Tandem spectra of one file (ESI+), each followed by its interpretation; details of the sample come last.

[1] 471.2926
{"MZ": [70.0654,72.0811,84.0809,129.1025,130.0502,130.1060,147.0767,148.0799,204.0187,227.1027,244.1292,245.1330,315.0506,343.1971,471.2924], "height": [29.7,1.6,5.4,22.3,10.0,1.6,33.2,2.8,1.4,6.9,100.0,9.9,2.3,2.3,10.6], "label": ["C4H8N+","","C5H10N+","C6H13N2O+","C5H8NO3+","","C5H11N2O3+","","","C10H15N2O4+","C10H18N3O4+","","","","C21H39N6O6+ precursor"]}
-> Ion formula C21H39N6O6+; adduct and structure open. Retention 0.6 min.

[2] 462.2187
{"MZ": [60.0448,70.0654,72.0810,84.0445,84.0809,86.0966,87.0554,101.0710,102.0551,110.0714,114.0916,129.0660,129.1026,130.0502,147.0767,148.0608,159.1128,160.1160,187.1081,188.1115,195.0771,212.1034,213.0872,219.1338,223.0714,229.1190,240.0980,241.0818,242.0853,244.1657,258.1086,259.1119,274.1396,276.1189,277.1218,316.1501], "height": [4.1,6.3,16.1,33.8,1.7,9.5,7.1,1.9,9.6,2.2,6.6,7.2,2.4,35.4,39.3,5.4,100.0,7.7,37.1,1.7,4.8,4.2,4.9,6.5,11.6,1.8,14.8,26.3,2.1,1.8,63.6,9.5,2.5,19.8,2.3,6.2], "label": ["C2H6NO+","C4H8N+","C4H10N+","C4H6NO+","","C5H12N+","C3H7N2O+","","C4H8NO2+","","C6H12NO+","C5H9N2O2+","","C5H8NO3+","C5H11N2O3+","C5H10NO4+","C7H15N2O2+","","C8H15N2O3+","","C9H11N2O3+","C9H14N3O3+","C9H13N2O4+","C9H19N2O4+","C10H11N2O4+","","C10H14N3O4+","C10H13N2O5+","","","C10H16N3O5+","","","C10H18N3O6+","","C13H22N3O6+"]}
-> C18H32N5O9+; most likely C18H31N5O9 as [M+H]+. No structure assigned. Likely class: Carboxylic acids and derivatives. Retention 0.6 min.
Structure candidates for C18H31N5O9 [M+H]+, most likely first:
- 13% CC(C)C(NC(=O)C(N)CO)C(=O)NC(CCC(=O)O)C(=O)NC(CCC(N)=O)C(=O)O (in silico)
- 87% none of these

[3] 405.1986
{"MZ": [70.0654,71.0688,72.0811,74.0603,84.0445,84.0808,86.0964,98.0600,102.0550,106.0500,116.0708,118.0865,129.1026,130.0502,143.0818,143.1182,148.0607,157.0972,161.0922,171.1130,175.1079,176.1117,179.1914,189.0870,199.1084,201.1238,217.0822,217.1183,218.1219,219.1342,222.7397,240.1340,250.8785,295.0852,366.9740], "height": [62.3,1.3,12.9,1.8,2.4,2.8,2.5,2.1,3.2,2.0,11.8,15.9,33.5,2.5,8.5,9.0,2.4,2.7,7.7,2.6,38.0,2.6,1.4,2.5,3.0,2.1,5.9,100.0,10.1,2.2,1.4,1.3,1.3,1.4,1.7], "label": ["C4H8N+","","C4H10N+","","","","","","","","C5H10NO2+","C5H12NO2+","C6H13N2O+","","C6H11N2O2+","C7H15N2O+","","","C6H13N2O3+","","C7H15N2O3+","","","","","","C8H13N2O5+","C9H17N2O4+","","","","","","",""]}
-> C16H29N4O8+; most likely C16H28N4O8 as [M+H]+. No structure assigned. Retention 0.7 min.
Structure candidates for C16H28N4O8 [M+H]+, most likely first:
- 18% CC(O)C(NC(=O)C1CCCN1C(=O)C(NC(=O)C(N)CO)C(C)O)C(=O)O (in silico)
- 82% none of these

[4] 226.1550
{"MZ": [70.0654,84.0445,84.0808,84.9597,86.0965,110.0714,125.0712,128.9510,129.1026,156.0768,161.9695,162.9673,163.9404,181.1338,209.1288,210.1323,211.1441,226.1550], "height": [7.6,7.5,9.2,1.0,4.5,5.1,15.4,2.0,3.5,7.0,3.0,2.6,3.3,5.0,100.0,14.9,3.3,76.8], "label": ["C4H8N+","C4H6NO+","C5H10N+","","C5H12N+","C5H8N3+","C6H9N2O+","","","C6H10N3O2+ (C5H10 lost)","","","","C10H17N2O+ (CH3NO lost)","C11H17N2O2+ (NH3 lost)","","","C11H20N3O2+ precursor"]}
-> C11H20N3O2+; most likely C11H19N3O2 as [M+H]+. No structure assigned. Retention 0.7 min.
Structure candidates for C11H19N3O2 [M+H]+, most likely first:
- 40% NCCCCC1NC(=O)C2CCCN2C1=O
- 60% none of these

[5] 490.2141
{"MZ": [70.0654,71.0688,72.0810,74.0603,86.0965,87.0554,102.0549,129.0661,133.0611,141.1026,148.0606,169.0973,171.0768,185.0923,189.0873,199.0718,203.1033,204.1065,217.0821,217.1184,226.0828,227.0660,229.1182,244.0919,245.0775,261.1445,272.1583,274.1396,288.1195,404.1119,414.9551], "height": [60.2,3.6,1.1,6.1,16.7,1.1,1.9,1.7,4.5,4.2,1.5,3.6,6.1,1.7,5.0,1.6,100.0,10.8,21.5,9.0,1.2,1.7,1.7,3.0,1.3,5.6,1.1,9.3,3.6,1.0,1.1], "label": ["C4H8N+","","","C3H8NO+","C5H12N+","","","","C4H9N2O3+","C7H13N2O+","","","C7H11N2O3+","","C7H13N2O4+","","C8H15N2O4+","","C8H13N2O5+","C9H17N2O4+","","","","","","C11H21N2O5+","","C11H20N3O5+","","",""]}
-> C19H32N5O10+; most likely C19H31N5O10 as [M+H]+. No structure assigned. Retention 0.7 min.

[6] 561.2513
{"MZ": [70.0654,71.0688,86.0965,102.0551,113.0710,120.0660,130.0502,131.0821,132.1024,133.0612,141.0662,143.1182,148.0609,153.0658,159.0765,170.0450,171.1129,187.0718,187.1080,188.0749,198.0880,199.1082,209.0926,215.1029,216.0984,217.1184,218.1220,227.1023,261.1447,317.1445,345.1407], "height": [48.6,4.0,6.0,4.1,1.0,3.1,3.3,7.8,3.0,10.5,5.8,3.0,3.0,3.0,11.9,3.3,1.6,8.4,3.4,1.1,6.4,4.4,1.1,1.3,5.8,100.0,9.1,1.0,1.2,1.5,5.2], "label": ["C4H8N+","","C5H12N+","C4H8NO2+","","","","C5H11N2O2+","","C4H9N2O3+","C6H9N2O2+","","","","C6H11N2O3+","","","C7H11N2O4+","","","C8H12N3O3+","C9H15N2O3+","","","C8H14N3O4+","C9H17N2O4+","","","","",""]}
-> C22H37N6O11+; most likely C22H36N6O11 as [M+H]+. No structure assigned. Likely class: Polypeptides. Retention 0.7 min.

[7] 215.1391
{"MZ": [70.0654,71.0688,72.0810,84.0808,86.0965,118.0864,129.1025,169.1337,175.1080,215.1391], "height": [100.0,4.3,3.5,1.1,2.3,5.2,10.1,2.9,3.4,31.6], "label": ["C4H8N+","","","","","C5H12NO2+ (C5H7NO lost)","C6H13N2O+ (C4H6O2 lost)","","","C10H19N2O3+ precursor"]}
-> Ion formula C10H19N2O3+; adduct and structure open. Likely class: Carboxylic acids and derivatives. Retention 0.8 min.

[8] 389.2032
{"MZ": [84.0445,84.0809,86.0966,87.0999,101.0711,102.0551,129.0661,129.1026,130.0503,131.0538,132.1024,147.0768,148.0606,148.0748,148.0798,189.1239,195.0771,197.1291,215.1392,216.1426,223.0714,240.0983,241.0822,243.1340,244.1368,258.1085,259.0924,276.1184,389.2029], "height": [19.1,4.2,79.6,3.7,4.3,6.8,1.9,3.6,50.2,1.0,22.2,100.0,1.1,1.2,5.9,7.6,1.5,1.5,23.2,1.2,3.5,1.7,10.7,13.6,1.2,13.4,1.7,3.4,4.0], "label": ["C4H6NO+","C5H10N+","C5H12N+","","C4H9N2O+","C4H8NO2+","","","C5H8NO3+","","C6H14NO2+","C5H11N2O3+","","","","C8H17N2O3+","","","C10H19N2O3+","","","","C10H13N2O5+","C11H19N2O4+","","C10H16N3O5+","","","C16H29N4O7+ precursor"]}
-> C16H29N4O7+; most likely C16H28N4O7 as [M+H]+. No structure assigned. Retention 0.8 min.
Structure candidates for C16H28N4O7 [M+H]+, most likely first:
- 9% Leu-Glu-Gln, CC(C)CC(N)C(=O)NC(CCC(=O)O)C(=O)NC(CCC(N)=O)C(=O)O
- 6% Ile-Glu-Gln, CCC(C)C(N)C(=O)NC(CCC(=O)O)C(=O)NC(CCC(N)=O)C(=O)O
- 85% none of these

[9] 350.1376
{"MZ": [50.9827,56.0499,60.0449,70.0654,72.0810,82.0653,84.0445,84.0808,85.9753,86.0965,87.9901,99.0177,102.0551,104.0530,106.0498,106.8728,106.8812,106.9932,117.9884,127.0869,128.0903,130.0505,135.8758,148.0608,175.0903,176.0944,186.0592,201.1259,203.0854], "height": [2.0,4.1,2.3,2.7,3.5,4.1,4.7,2.7,2.1,13.2,2.3,1.9,5.0,15.3,2.6,2.8,2.4,2.4,2.3,100.0,9.5,5.0,2.5,27.8,48.8,2.4,2.5,2.4,19.3], "label": ["","C3H6N+","","","","C5H8N+","C4H6NO+","","","C5H12N+","","","C4H8NO2+","C4H10NS+","","","","","","C6H11N2O+","","C5H8NO3+","","C5H10NO4+","C7H15N2OS+","","","","C8H15N2O2S+"]}
-> C13H24N3O6S+; most likely C13H23N3O6S as [M+H]+. No structure assigned. Retention 0.8 min.
Structure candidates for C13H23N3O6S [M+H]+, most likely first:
- 44% Ala-Met-Glu, CSCCC(NC(=O)C(C)N)C(=O)NC(CCC(=O)O)C(=O)O
- 56% none of these

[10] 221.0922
{"MZ": [70.0654,84.0445,84.0809,86.0964,94.0652,104.0529,115.0286,124.0341,127.0868,129.1027,130.0655,131.0689,132.0448,133.0322,136.0762,139.9638,148.0760,150.0586,157.0761,157.9740,158.0601,159.0635,165.0550,173.0923,175.0869,176.0708,176.0901,182.0817,185.0714,186.0551,203.0821,204.0660,204.0856,221.0921], "height": [1.3,2.6,2.4,3.9,2.7,3.7,2.1,2.1,4.6,1.2,33.4,3.2,13.9,5.1,6.6,2.9,2.1,22.5,49.2,2.9,56.9,4.6,4.8,1.2,100.0,2.1,9.2,2.8,1.2,2.4,53.6,2.9,8.2,9.7], "label": ["","","","","","","","","","","C9H8N+ (C2H5NO3 lost)","","C8H6NO+ (C3H7NO2 lost)","","C8H10NO+ (C3H3NO2 lost)","","","","C10H9N2+ (CH2O2 + H2O lost)","","C10H8NO+ (CH5NO2 lost)","","C9H9O3+ (C2H4N2 lost)","","C10H11N2O+ (CH2O2 lost)","","","","","","C11H11N2O2+ (H2O lost)","","","C11H13N2O3+ precursor"]}
-> C11H13N2O3+; most likely C11H12N2O3 as [M+H]+. No structure assigned. Retention 0.8 min.
Structure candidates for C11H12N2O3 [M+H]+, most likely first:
- 38% Oxindolylalanine, NC(CC1C(=O)Nc2ccccc21)C(=O)O
- 6% 2-amino-3-(3-hydroxyindol-3-yl)propanoic acid, NC(CC1(O)C=Nc2ccccc21)C(=O)O
- 4% O=CC1CC2(O)c3ccccc3NC2(O)N1
- 52% none of these

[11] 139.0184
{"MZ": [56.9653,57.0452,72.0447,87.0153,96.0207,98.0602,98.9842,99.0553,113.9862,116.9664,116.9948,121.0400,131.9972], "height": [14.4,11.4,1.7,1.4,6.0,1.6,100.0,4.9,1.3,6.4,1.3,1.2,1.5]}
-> Not annotated. Retention 0.9 min.

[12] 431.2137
{"MZ": [60.0449,70.0654,71.0688,72.0811,86.0966,98.0602,126.0554,129.1026,148.0607,157.0972,167.0815,169.1337,170.0451,170.1372,173.1286,185.0926,197.1291,198.1325,203.1036,217.0820,235.0926,284.1608,296.1252,314.1341,332.1453,333.1485,379.3873,431.2135], "height": [1.8,100.0,3.5,14.7,4.6,2.2,1.4,1.5,6.3,12.0,1.1,24.4,1.2,1.6,1.7,23.8,20.7,1.5,1.9,11.0,25.9,2.1,1.4,1.4,39.0,7.1,1.0,29.7], "label": ["","C4H8N+","","C4H10N+","C5H12N+","","","","C5H10NO4+","C7H13N2O2+","","C9H17N2O+","","","","C8H13N2O3+","C10H17N2O2+","","","C8H13N2O5+","C8H15N2O6+","","","","C13H22N3O7+ (C5H9NO lost)","","","C18H31N4O8+ precursor"]}
-> C18H31N4O8+; most likely C18H30N4O8 as [M+H]+. No structure assigned. Likely class: Polypeptides. Retention 0.9 min.
Structure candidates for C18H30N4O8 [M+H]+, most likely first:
- 20% CC(C)C(N)C(=O)N1CCCC1C(=O)NC(CO)C(=O)NC(CCC(=O)O)C(=O)O (in silico)
- 80% none of these

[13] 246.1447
{"MZ": [69.0702,70.0653,72.0810,84.0445,84.0809,85.0397,86.0965,87.0554,98.0237,110.0238,110.0715,118.0574,120.0811,124.0396,132.1023,133.0609,141.1026,143.1182,155.1183,156.0532,166.0864,167.0893,169.0967,171.1122,181.0612,183.1134,185.0601,187.1083,194.0655,200.1399,212.0921,213.0955,216.1422,228.1341,229.1186,246.1446], "height": [16.8,24.2,3.4,6.2,23.8,4.1,55.5,45.3,15.6,11.5,5.4,3.5,28.5,13.6,21.1,3.9,58.1,20.4,4.1,3.4,100.0,4.9,5.0,3.8,5.3,19.5,5.1,44.2,3.4,34.5,89.5,10.6,6.3,3.9,43.7,7.3], "label": ["C5H9+","C4H8N+","","C4H6NO+","C5H10N+","C3H5N2O+","C5H12N+","C3H7N2O+","C4H4NO2+","C5H4NO2+","C5H8N3+","","C8H10N+","C6H6NO2+","C6H14NO2+","","C7H13N2O+","C7H15N2O+","C8H15N2O+ (C2H5NO3 lost)","","C9H12NO2+ (CH8N2O2 lost)","","C8H13N2O2+ (C2H7NO2 lost)","","","C9H15N2O2+ (CH5NO2 lost)","","C8H15N2O3+ (C2H5NO lost)","","C9H18N3O2+ (CH2O2 lost)","","","","","C10H17N2O4+ (NH3 lost)","C10H20N3O4+ precursor"]}
-> C10H20N3O4+; most likely C10H19N3O4 as [M+H]+. No structure assigned. Likely class: Carboxylic acids and derivatives. Retention 1.1 min.
Structure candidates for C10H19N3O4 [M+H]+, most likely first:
- 18% Asparaginyl-Isoleucine, CCC(C)C(NC(=O)C(N)CC(N)=O)C(=O)O
- 4% Asn-Leu, CC(C)CC(NC(=O)C(N)CC(N)=O)C(=O)O
- 78% none of these

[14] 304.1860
{"MZ": [56.0500,69.0702,70.0290,70.0654,72.0811,74.0603,80.9479,84.0444,84.0809,86.0965,87.0998,101.0711,110.0715,128.1071,129.1025,136.0764,143.1183,156.0768,157.1336,173.1287,185.1293,187.1446,188.1476,196.9031,201.1240,215.1389,227.1140,265.8165], "height": [3.0,3.5,2.1,22.7,14.8,15.5,2.1,8.7,9.9,100.0,2.6,12.8,10.0,4.1,15.1,2.8,2.4,23.0,19.7,35.0,3.3,64.5,2.9,2.4,14.7,14.2,4.8,2.5], "label": ["","","","C4H8N+","C4H10N+","C3H8NO+","","C4H6NO+","C5H10N+","C5H12N+","","C4H9N2O+","C5H8N3+","C7H14NO+","C6H13N2O+","","","C6H10N3O2+","C8H17N2O+","C8H17N2O2+","","C9H19N2O2+","","","C9H17N2O3+","C10H19N2O3+ (C3H7NO2 lost)","",""]}
-> C13H26N3O5+; most likely C13H25N3O5 as [M+H]+. No structure assigned. Retention 1.2 min.

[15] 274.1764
{"MZ": [52.0442,54.0547,57.9617,68.0283,70.0655,74.0602,86.0965,102.8722,108.8603,132.1022,134.0215,145.8194,157.1336,158.1367,185.1289,203.1395,233.1498], "height": [3.6,3.6,4.0,3.8,7.5,61.0,98.7,5.1,4.5,21.3,5.1,5.9,100.0,9.8,37.5,7.3,27.8], "label": ["","","","","C4H8N+","C3H8NO+","C5H12N+","","","C6H14NO2+","","","C8H17N2O+","","C9H17N2O2+ (C3H7NO2 lost)","C9H19N2O3+ (C3H5NO lost)","C10H21N2O4+ (C2H3N lost)"]}
-> C12H24N3O4+; most likely C12H23N3O4 as [M+H]+. No structure assigned. Retention 1.3 min.
Structure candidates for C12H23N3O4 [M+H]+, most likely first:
- 12% Ala-Ala-Ile, CCC(C)C(NC(=O)C(C)NC(=O)C(C)N)C(=O)O
- 88% none of these

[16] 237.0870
{"MZ": [69.0702,70.0654,72.0809,74.0239,84.0809,86.0966,91.9111,94.0651,95.1269,99.0077,110.0713,118.0312,120.0808,129.1025,131.9973,136.0762,146.0603,150.0553,156.0768,163.0426,164.0707,172.9532,172.9780,174.0554,192.0658,192.1027,197.1291,202.0505,211.1278,220.0604,221.0644], "height": [8.0,35.4,6.8,8.1,21.1,7.2,6.7,44.2,5.4,7.4,55.5,5.3,6.4,19.1,6.1,100.0,70.9,33.3,24.6,6.1,21.9,5.4,13.2,74.4,96.2,5.7,13.6,34.1,13.1,39.6,7.2], "label": ["","C4H8N+","","C2H4NO2+","C5H10N+","","","C6H8N+","","C4H3O3+","","","","","","C8H10NO+","C9H8NO+ (C2H5NO3 lost)","C8H8NO2+ (C3H5NO2 lost)","","","C9H10NO2+ (C2H3NO2 lost)","","","C10H8NO2+ (CH5NO2 lost)","C10H10NO3+ (CH3NO lost)","","","C11H8NO3+ (H2O + NH3 lost)","","C11H10NO4+ (NH3 lost)",""]}
-> Formula C11H12N2O4, ion [M+H]+. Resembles Formylkynurenine (NC(CC(=O)c1ccccc1NC=O)C(=O)O) but not peak for peak; possibly an isomer. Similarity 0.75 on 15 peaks. Retention 1.3 min.

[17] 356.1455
{"MZ": [51.0715,70.0654,84.0446,84.0809,102.0551,130.0500,148.0607,178.2319,181.0974,182.1022,209.0925], "height": [4.2,100.0,39.0,6.4,45.0,9.9,57.4,5.8,63.1,6.5,67.7], "label": ["","C4H8N+","C4H6NO+","C5H10N+","C4H8NO2+","C5H8NO3+","C5H10NO4+","","C9H13N2O2+","","C10H13N2O3+"]}
-> C15H22N3O7+; most likely C15H21N3O7 as [M+H]+. No structure assigned. Retention 1.3 min.
Structure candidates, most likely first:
- 18% O=C(O)CCC(NC(=O)C1CCCN1C(=O)C1CCC(=O)N1)C(=O)O as [M+H]+ (in silico)
- 4% Glu-Pro-Glu, NC(CCC(=O)O)C(=O)N1CCCC1C(=O)NC(CCC(=O)O)C(=O)O as [M+H-H2O]+
- 78% none of these

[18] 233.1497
{"MZ": [56.0500,58.0656,72.0811,74.0603,75.0636,84.0446,86.0965,101.0711,110.0713,120.0813,129.1024,132.1023,133.1057,156.0767,169.1335,187.1446,188.1481,215.1389,233.1495], "height": [6.9,3.2,1.7,100.0,3.1,2.3,26.1,4.0,1.2,1.7,1.1,26.5,1.6,1.6,1.4,15.7,1.1,9.9,22.8], "label": ["C3H6N+","","","C3H8NO+","","","C5H12N+","C4H9N2O+","","","","C6H14NO2+","","","","C9H19N2O2+ (CH2O2 lost)","","C10H19N2O3+ (H2O lost)","C10H21N2O4+ precursor"]}
-> Ion formula C10H21N2O4+; adduct and structure open. Likely class: Carboxylic acids and derivatives. Retention 1.3 min.

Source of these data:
Organism: Staphylococcus aureus
Mass spectrometer: Q Exactive
Preparation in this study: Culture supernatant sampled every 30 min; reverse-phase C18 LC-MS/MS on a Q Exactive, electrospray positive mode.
Strain: USA300
Material: culture supernatant
Medium: cation-adjusted Mueller-Hinton broth
Time: 30 min
Method: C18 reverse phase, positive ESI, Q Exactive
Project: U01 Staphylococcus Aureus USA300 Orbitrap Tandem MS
Keywords: RPMI, CA-MHB, Exometabolomics
